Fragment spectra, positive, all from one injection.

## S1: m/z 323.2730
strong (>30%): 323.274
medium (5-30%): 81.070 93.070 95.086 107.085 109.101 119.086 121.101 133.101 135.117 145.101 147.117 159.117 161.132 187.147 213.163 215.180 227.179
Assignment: Peaks explained: 213.163 C16H21+, 95.086 C7H11+, 81.070 C6H9+. Composition C24H35+; not identified further. Observed at 6.7 min.

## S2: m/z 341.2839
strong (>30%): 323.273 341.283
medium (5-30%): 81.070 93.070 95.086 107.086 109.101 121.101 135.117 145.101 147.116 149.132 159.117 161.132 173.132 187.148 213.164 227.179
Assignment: Fragment formulas: 323.273 C24H35+, 213.164 C16H21+, 95.086 C7H11+, 81.070 C6H9+. Composition C24H37O+; not identified further. Observed at 6.7 min.
Structure candidates, most likely first: CC(CCC=O)C1CCC2C3CCC4CC(O)CCC4(C)C3=CCC12C as [M+H-H2O]+ 0.04 | CC(=O)CCCC1CCC2C3CC=C4CC(O)CCC4(C)C3CCC12C as [M+H-H2O]+ 0.03 | Lithocholic acid, CC(CCC(=O)O)C1CCC2C3CCC4CC(O)CCC4(C)C3CCC12C as [M+H-2H2O]+ 0.03 | none of these 0.90

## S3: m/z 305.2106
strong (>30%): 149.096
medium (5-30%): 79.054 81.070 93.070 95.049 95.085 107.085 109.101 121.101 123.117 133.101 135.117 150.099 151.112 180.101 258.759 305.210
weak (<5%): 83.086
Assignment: Fragment formulas: 149.096 C10H13O+, 109.101 C8H13+, 107.085 C8H11+, 95.085 C7H11+, 93.070 C7H9+, 81.070 C6H9+. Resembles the [M+H]+ spectrum of 5'-Carboxy-alpha-chromanol (Cc1c(C)c2c(c(C)c1O)CCC(C)(CCCC(C)C(=O)O)O2, m/z 321.2060); the precursor differs by -O. So [M+H]+ of C19H28O3. Reads as one oxygen fewer (a deoxy form). The formula is firmer than the structure. Observed at 6.8 min.

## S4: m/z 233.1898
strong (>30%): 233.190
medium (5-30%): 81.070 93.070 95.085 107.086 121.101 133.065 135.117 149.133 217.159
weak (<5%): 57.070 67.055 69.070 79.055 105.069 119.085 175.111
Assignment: Composition C16H25O+; not identified further. Observed at 6.9 min.

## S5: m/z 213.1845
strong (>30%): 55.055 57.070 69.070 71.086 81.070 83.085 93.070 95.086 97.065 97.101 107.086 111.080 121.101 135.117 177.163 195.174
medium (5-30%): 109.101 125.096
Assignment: Composition C13H25O2+; not identified further. Observed at 6.9 min.
Structure candidates, most likely first: 13-Hydroxytridecanoic acid, O=C(O)CCCCCCCCCCCCO as [M+H-H2O]+ 0.04 | delta-Tridecalactone, CCCCCCCCC1CCCC(=O)O1 as [M+H]+ 0.04 | 8-hydroxytridecanoic acid, CCCCCC(O)CCCCCCC(=O)O as [M+H-H2O]+ 0.03 | none of these 0.89

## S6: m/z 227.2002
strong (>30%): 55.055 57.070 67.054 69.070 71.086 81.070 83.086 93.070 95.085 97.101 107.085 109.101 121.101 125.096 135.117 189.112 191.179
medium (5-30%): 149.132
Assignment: Composition C14H27O2+; not identified further. Observed at 7.0 min.

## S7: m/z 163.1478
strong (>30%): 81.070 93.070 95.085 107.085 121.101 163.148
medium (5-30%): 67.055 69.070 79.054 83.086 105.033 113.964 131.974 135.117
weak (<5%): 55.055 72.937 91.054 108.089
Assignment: Composition C12H19+; not identified further. May be an in-source fragment. Observed at 7.0 min.

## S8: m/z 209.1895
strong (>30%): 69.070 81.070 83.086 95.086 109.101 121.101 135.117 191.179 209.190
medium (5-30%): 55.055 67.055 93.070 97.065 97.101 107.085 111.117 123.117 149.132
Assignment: Composition C14H25O+; not identified further. Observed at 7.0 min.

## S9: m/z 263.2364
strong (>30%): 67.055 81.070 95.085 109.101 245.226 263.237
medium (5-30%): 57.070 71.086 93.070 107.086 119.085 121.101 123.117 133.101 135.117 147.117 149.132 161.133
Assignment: Assigned ions: 245.226 C18H29+, 95.085 C7H11+, 81.070 C6H9+. Composition C18H31O+; not identified further. Observed at 7.1 min.

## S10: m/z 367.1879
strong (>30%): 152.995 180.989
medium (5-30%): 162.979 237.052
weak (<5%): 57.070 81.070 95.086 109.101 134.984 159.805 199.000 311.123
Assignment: Ion C16H32O7P+, likely [M+H]+ of C16H31O7P; structure open. Observed at 7.3 min.
Structure candidates for C16H31O7P [M+H]+, most likely first: CCCCOC(=O)CC(C(=O)O)P(=O)(OCCCC)OCCCC (in silico) 0.07 | CCCCOC(=O)CC(C(=O)OCCCC)P(=O)(OCC)OCC (in silico) 0.05 | none of these 0.88

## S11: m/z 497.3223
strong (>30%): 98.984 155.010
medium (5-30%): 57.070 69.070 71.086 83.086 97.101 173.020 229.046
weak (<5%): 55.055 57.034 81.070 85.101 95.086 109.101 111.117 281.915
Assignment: Main product ions: 155.010 C3H8O5P+, 98.984 H4O4P+. [M+H]+ of LPG O-18:1, C24H49O8P. Observed at 7.5 min.

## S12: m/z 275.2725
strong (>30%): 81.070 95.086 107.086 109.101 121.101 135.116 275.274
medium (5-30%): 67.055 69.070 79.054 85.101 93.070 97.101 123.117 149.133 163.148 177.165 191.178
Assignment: Composition C20H35+; not identified further. Observed at 7.5 min.

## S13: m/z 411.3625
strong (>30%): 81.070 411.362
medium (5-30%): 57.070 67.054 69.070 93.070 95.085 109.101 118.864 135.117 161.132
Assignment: Composition C29H47O+; not identified further. Observed at 7.7 min.

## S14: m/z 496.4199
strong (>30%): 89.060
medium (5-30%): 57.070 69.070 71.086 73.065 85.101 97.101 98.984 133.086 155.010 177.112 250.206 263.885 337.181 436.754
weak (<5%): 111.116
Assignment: Ion C26H58NO7+, likely [M+NH4]+ of C26H54O7; structure open. Observed at 7.9 min.
Structure candidates for C26H54O7 [M+NH4]+, most likely first: 3,6,9,12,15,18-Hexaoxadotriacontan-1-ol, CCCCCCCCCCCCCCOCCOCCOCCOCCOCCOCCO 0.51 | none of these 0.49

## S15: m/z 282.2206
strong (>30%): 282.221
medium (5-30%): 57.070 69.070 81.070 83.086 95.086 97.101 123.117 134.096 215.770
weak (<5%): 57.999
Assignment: Composition C20H28N+; not identified further. Observed at 8.2 min.

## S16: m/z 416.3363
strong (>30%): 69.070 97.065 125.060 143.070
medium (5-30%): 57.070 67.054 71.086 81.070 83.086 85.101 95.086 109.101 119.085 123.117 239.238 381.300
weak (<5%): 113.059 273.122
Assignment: Ion C23H46NO5+, likely [M+NH4]+ of C23H42O5; structure open. Observed at 8.3 min.

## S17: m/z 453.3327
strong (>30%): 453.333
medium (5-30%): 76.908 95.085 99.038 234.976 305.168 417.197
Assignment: No confident match or formula. Observed at 8.6 min.

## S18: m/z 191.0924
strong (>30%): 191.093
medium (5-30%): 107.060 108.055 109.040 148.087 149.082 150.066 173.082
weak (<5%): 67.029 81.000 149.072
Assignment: Composition C9H11N4O+; not identified further. Observed at 11.7 min.

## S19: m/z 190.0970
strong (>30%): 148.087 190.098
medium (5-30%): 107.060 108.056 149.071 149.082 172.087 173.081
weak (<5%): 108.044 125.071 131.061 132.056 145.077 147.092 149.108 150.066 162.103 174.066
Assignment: Peaks explained: 172.087 C10H10N3+, 148.087 C8H10N3+. Composition C10H12N3O+; not identified further. Observed at 11.8 min.

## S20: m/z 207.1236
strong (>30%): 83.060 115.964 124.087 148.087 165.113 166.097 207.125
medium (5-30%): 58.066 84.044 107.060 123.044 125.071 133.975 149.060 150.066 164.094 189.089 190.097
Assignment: Assigned ions: 166.097 C8H12N3O+, 165.113 C8H13N4+, 148.087 C8H10N3+, 124.087 C6H10N3+. Composition C10H15N4O+; not identified further. Observed at 11.8 min.

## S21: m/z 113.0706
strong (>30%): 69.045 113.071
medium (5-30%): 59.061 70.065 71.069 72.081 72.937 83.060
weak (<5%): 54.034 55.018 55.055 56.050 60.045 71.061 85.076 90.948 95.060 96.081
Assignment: Assigned ions: 83.060 C4H7N2+, 69.045 C3H5N2+, 59.061 C2H7N2+. Ion C5H9N2O+, likely [M+H]+ of C5H8N2O; structure open. Observed at 11.8 min.
Structure candidates for C5H8N2O [M+H]+, most likely first: OCCn1ccnc1 0.18 | none of these 0.82

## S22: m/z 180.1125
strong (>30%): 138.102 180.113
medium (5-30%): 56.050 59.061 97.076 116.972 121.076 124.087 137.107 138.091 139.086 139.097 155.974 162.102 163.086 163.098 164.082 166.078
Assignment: Composition C9H14N3O+; not identified further. Observed at 11.8 min.

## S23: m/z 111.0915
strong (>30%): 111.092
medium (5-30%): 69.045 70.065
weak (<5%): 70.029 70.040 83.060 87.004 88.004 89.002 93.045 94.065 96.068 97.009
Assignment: Composition C6H11N2+; not identified further. Observed at 11.8 min.

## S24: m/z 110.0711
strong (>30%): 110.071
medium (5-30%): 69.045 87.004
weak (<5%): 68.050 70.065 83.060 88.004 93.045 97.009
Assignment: Composition C5H8N3+; not identified further. Observed at 11.8 min.

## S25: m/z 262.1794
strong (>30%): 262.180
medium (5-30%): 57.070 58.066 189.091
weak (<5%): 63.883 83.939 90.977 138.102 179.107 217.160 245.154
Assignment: Composition C16H24NO2+; not identified further. Observed at 11.8 min.

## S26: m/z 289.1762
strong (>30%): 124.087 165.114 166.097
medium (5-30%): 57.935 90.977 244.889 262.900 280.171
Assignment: Ion C14H21N6O+, likely [M+H]+ of C14H20N6O; structure open. Observed at 11.9 min.

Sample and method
Species: Homo sapiens
Instrument: Q Exactive
Study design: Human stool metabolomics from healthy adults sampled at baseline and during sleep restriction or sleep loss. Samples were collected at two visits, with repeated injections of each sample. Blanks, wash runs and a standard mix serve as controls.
Sample: material: stool; time: visit 2; treatment: sleep restriction/sleep loss; method: C18 reverse phase, positive mode, Q Exactive; extract: ethanol-water (9:1)
Dataset: ONR Primary - Stool
Keywords: metabolomics, GNPS, Humans, Sleep
